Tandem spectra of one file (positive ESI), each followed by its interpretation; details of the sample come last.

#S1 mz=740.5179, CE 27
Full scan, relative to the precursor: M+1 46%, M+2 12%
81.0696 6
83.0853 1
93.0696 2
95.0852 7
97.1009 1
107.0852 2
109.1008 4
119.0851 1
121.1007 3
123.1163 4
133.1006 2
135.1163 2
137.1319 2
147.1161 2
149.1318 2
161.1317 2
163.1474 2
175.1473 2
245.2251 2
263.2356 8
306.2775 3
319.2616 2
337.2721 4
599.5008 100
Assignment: Ion formula C41H75NO8P+; adduct and structure open. Class: Glycerophospholipids. RT 621 s.
Fragment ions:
- 599.5008 C39H67O4+ loss of C2H8NO4P
- 263.2356 C18H31O+
- 109.1008 C8H13+
- 95.0852 C7H11+
- 81.0696 C6H9+

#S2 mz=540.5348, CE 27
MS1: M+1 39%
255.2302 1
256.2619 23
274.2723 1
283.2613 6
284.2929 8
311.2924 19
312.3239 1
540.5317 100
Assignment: Ion formula C34H70NO3+; adduct and structure open. RT 655 s.
Fragment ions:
- 540.5317 C34H70NO3+ precursor
- 312.3239 C20H42NO+
- 311.2924 C20H39O2+
- 284.2929 C18H38NO+
- 283.2613 C18H35O2+
- 256.2619 C16H34NO+

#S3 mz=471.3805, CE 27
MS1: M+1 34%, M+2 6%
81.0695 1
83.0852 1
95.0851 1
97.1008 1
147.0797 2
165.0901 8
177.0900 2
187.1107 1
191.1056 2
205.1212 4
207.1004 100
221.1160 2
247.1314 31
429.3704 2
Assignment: Ion formula C31H51O3+; adduct and structure open. Class: Prenol lipids. RT 604 s.
Fragment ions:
- 247.1314 C15H19O3+
- 207.1004 C12H15O3+
- 165.0901 C10H13O2+

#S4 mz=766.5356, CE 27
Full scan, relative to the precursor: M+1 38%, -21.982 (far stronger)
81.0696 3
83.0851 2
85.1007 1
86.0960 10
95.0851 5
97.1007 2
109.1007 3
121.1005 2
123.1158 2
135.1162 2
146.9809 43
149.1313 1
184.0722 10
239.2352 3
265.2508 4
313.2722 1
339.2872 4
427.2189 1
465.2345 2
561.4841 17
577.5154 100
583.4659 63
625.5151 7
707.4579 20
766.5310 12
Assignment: Ion formula C41H78NNaO8P+; adduct and structure open. Class: Glycerophospholipids. RT 648 s.
Fragment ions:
- 766.5310 C41H78NNaO8P+ precursor
- 707.4579 C38H69NaO8P+ loss of C3H9N
- 146.9809 C2H5NaO4P+
- 95.0851 C7H11+
- 86.0960 C5H12N+

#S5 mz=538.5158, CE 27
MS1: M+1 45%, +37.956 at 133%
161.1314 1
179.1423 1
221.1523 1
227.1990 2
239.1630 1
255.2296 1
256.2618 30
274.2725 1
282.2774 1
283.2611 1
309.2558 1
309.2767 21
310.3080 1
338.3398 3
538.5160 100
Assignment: Ion formula C34H68NO3+; adduct and structure open. RT 601 s.
Fragment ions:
- 538.5160 C34H68NO3+ precursor
- 338.3398 C22H44NO+
- 310.3080 C20H40NO+
- 309.2767 C20H37O2+
- 256.2618 C16H34NO+
- 239.1630 C14H23O3+
- 227.1990 C14H27O2+
Candidates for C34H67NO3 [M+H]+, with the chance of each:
- 0.13 CCCCCCCCC=CCCCCCCCC(=O)OCCN(CCO)CCCCCCCCCCCC (in silico)
- 0.87 other

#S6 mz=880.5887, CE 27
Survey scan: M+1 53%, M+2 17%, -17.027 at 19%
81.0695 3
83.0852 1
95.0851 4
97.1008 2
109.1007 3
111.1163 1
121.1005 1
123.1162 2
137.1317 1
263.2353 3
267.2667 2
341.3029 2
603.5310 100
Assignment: C45H87NO13P+; most likely C45H83O13P as [M+NH4]+. No structure assigned. Class: Glycerophospholipids. RT 639 s.
Fragment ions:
- 603.5310 C39H71O4+

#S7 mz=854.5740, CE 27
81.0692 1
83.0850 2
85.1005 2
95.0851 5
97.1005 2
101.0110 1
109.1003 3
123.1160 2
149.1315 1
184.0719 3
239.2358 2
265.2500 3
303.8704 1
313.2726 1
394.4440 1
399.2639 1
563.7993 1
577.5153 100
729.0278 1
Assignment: C43H85NO13P+; most likely C43H81O13P as [M+NH4]+. No structure assigned. Class: Glycerophospholipids. RT 634 s.
Fragment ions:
- 577.5153 C37H69O4+
- 95.0851 C7H11+

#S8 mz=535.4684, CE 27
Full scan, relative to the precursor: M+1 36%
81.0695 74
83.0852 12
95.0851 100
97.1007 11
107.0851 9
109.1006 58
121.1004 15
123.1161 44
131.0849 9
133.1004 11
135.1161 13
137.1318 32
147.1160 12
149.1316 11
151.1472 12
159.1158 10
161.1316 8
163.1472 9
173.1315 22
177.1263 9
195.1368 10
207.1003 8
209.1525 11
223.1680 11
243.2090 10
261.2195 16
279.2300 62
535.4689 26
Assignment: Ion formula C34H63O4+; adduct and structure open. RT 601 s.
Fragment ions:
- 535.4689 C34H63O4+ precursor
- 279.2300 C18H31O2+
- 261.2195 C18H29O+
- 243.2090 C18H27+
- 223.1680 C14H23O2+
- 209.1525 C13H21O2+
- 207.1003 C12H15O3+
- 195.1368 C12H19O2+
- 177.1263 C12H17O+
- 173.1315 C13H17+
- 163.1472 C12H19+
- 161.1316 C12H17+
- 159.1158 C12H15+
- 151.1472 C11H19+
- 149.1316 C11H17+
- 147.1160 C11H15+
- 137.1318 C10H17+
- 135.1161 C10H15+
- 133.1004 C10H13+
- 131.0849 C10H11+
- 123.1161 C9H15+
- 121.1004 C9H13+
- 109.1006 C8H13+
- 107.0851 C8H11+
- 97.1007 C7H13+
- 95.0851 C7H11+
- 83.0852 C6H11+
- 81.0695 C6H9+

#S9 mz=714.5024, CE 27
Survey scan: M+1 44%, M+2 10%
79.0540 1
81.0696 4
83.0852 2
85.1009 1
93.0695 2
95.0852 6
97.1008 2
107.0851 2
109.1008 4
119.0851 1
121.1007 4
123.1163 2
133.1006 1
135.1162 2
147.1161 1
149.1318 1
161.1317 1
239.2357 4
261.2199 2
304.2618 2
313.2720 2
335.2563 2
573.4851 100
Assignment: Ion formula C39H73NO8P+; adduct and structure open. Class: Glycerophospholipids. RT 621 s.
Fragment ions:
- 573.4851 C37H65O4+ loss of C2H8NO4P
- 95.0852 C7H11+

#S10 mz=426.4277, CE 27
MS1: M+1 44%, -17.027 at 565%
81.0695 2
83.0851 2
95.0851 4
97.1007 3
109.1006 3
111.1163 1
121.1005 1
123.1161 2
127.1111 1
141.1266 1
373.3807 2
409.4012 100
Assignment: C27H56NO2+; most likely C27H52O2 as [M+NH4]+. No structure assigned. RT 602 s.
Fragment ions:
- 409.4012 C27H53O2+ loss of NH3
- 95.0851 C7H11+
Candidates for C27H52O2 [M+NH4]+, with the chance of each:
- 0.06 2,4,6-trimethyltetracos-2-enoic acid, CCCCCCCCCCCCCCCCCCC(C)CC(C)C=C(C)C(=O)O
- 0.94 other

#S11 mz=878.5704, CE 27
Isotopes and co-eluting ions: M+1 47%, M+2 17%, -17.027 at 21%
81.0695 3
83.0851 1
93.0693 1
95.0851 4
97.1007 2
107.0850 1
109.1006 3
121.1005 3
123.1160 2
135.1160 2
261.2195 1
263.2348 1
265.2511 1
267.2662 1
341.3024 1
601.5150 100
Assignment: C45H85NO13P+; most likely C45H81O13P as [M+NH4]+. No structure assigned. Class: Glycerophospholipids. RT 614 s.
Fragment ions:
- 601.5150 C39H69O4+

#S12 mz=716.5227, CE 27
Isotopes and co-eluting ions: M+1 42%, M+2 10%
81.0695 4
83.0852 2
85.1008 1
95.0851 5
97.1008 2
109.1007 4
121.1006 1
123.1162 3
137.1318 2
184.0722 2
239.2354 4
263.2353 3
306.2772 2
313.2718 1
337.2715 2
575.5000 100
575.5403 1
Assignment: Ion formula C39H75NO8P+; adduct and structure open. Class: Glycerophospholipids. RT 660 s.
Fragment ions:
- 575.5000 C37H67O4+ loss of C2H8NO4P
- 95.0851 C7H11+

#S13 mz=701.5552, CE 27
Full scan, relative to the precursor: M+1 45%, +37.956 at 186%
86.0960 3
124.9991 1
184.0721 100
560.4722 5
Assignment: Lipid SM 34:2;O2 (C39H77N2O6P, [M+H]+); chains and positions are not fixed. RT 613 s.
Fragment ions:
- 184.0721 C5H15NO4P+

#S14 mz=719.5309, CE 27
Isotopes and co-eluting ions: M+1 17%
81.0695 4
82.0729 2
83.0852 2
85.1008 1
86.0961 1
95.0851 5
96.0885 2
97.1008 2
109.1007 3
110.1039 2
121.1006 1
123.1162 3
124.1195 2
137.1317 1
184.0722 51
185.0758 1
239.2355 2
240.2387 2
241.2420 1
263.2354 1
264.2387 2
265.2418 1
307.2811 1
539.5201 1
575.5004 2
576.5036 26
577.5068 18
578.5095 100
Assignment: Ion formula C38H76N2O8P+; adduct and structure open. Another ion of the same compound would help confirm this. RT 655 s.
Fragment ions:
- 578.5095 C36H68NO4+ loss of C2H8NO4P
- 184.0722 C5H15NO4P+
- 95.0851 C7H11+
- 81.0695 C6H9+

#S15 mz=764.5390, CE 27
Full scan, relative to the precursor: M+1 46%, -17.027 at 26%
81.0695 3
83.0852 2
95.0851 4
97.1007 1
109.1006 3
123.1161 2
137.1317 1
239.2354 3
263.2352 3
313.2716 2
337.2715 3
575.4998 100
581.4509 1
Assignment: C40H79NO10P+; most likely C40H75O10P as [M+NH4]+. No structure assigned. Class: Glycerophospholipids. RT 606 s.
Fragment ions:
- 575.4998 C37H67O4+ loss of C3H12NO6P

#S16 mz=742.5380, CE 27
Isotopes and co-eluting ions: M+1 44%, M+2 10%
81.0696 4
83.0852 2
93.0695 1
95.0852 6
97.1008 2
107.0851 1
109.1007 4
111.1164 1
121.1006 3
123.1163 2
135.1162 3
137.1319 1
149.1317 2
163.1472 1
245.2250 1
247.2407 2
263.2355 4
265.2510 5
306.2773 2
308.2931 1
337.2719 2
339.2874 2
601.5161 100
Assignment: Ion formula C41H77NO8P+; adduct and structure open. Class: Glycerophospholipids. RT 657 s.
Fragment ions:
- 601.5161 C39H69O4+ loss of C2H8NO4P
- 265.2510 C18H33O+
- 95.0852 C7H11+
- 81.0696 C6H9+

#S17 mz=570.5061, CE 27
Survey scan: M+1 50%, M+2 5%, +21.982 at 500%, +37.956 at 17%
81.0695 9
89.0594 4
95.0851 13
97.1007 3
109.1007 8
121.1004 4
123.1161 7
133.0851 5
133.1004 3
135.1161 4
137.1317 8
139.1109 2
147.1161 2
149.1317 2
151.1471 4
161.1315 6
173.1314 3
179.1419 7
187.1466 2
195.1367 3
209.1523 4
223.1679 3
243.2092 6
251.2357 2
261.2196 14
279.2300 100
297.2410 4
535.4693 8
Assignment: C34H68NO5+; most likely C34H64O5 as [M+NH4]+. No structure assigned. Class: Fatty Acyls. RT 609 s.
Fragment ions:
- 535.4693 C34H63O4+ loss of H2O + NH3
- 279.2300 C18H31O2+
- 261.2196 C18H29O+
- 243.2092 C18H27+
- 179.1419 C12H19O+
- 161.1315 C12H17+
- 137.1317 C10H17+
- 135.1161 C10H15+
- 123.1161 C9H15+
- 121.1004 C9H13+
- 109.1007 C8H13+
- 95.0851 C7H11+
- 81.0695 C6H9+

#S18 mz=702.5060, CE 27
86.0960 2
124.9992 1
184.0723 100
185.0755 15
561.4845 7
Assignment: Ion formula C38H73NO8P+; adduct and structure open. Class: Glycerophospholipids. RT 632 s.
Fragment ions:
- 561.4845 C36H65O4+ loss of C2H8NO4P
- 184.0723 C5H15NO4P+

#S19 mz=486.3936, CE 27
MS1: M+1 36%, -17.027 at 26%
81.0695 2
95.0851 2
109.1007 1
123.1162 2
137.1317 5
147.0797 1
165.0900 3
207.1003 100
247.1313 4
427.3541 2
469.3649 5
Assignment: C31H52NO3+; most likely C31H48O3 as [M+NH4]+. No structure assigned. Class: Prenol lipids. RT 651 s.
Fragment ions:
- 469.3649 C31H49O3+ loss of NH3
- 247.1313 C15H19O3+
- 207.1003 C12H15O3+
- 137.1317 C10H17+
Candidates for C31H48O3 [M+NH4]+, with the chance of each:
- 0.21 CC(=O)Oc1c(C)c(C)c2c(c1C)CCC(C)(CCCC(C)CCC=C(C)CCC=C(C)C)O2 (in silico)
- 0.79 other

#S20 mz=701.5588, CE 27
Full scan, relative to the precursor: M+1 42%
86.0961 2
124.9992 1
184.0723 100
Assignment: C39H78N2O6P+; most likely C39H77N2O6P as [M+H]+. No structure assigned. Class: Sphingolipids. RT 639 s.
Fragment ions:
- 184.0723 C5H15NO4P+

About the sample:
Sample origin: Helicoverpa armigera
Instrument: Thermo Fusion Tribrid Orbitrap
Method: positive mode
Treatment: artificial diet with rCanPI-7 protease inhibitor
Time: mid response (12-24 h)
Medium: artificial diet
Material: whole larvae
Sample: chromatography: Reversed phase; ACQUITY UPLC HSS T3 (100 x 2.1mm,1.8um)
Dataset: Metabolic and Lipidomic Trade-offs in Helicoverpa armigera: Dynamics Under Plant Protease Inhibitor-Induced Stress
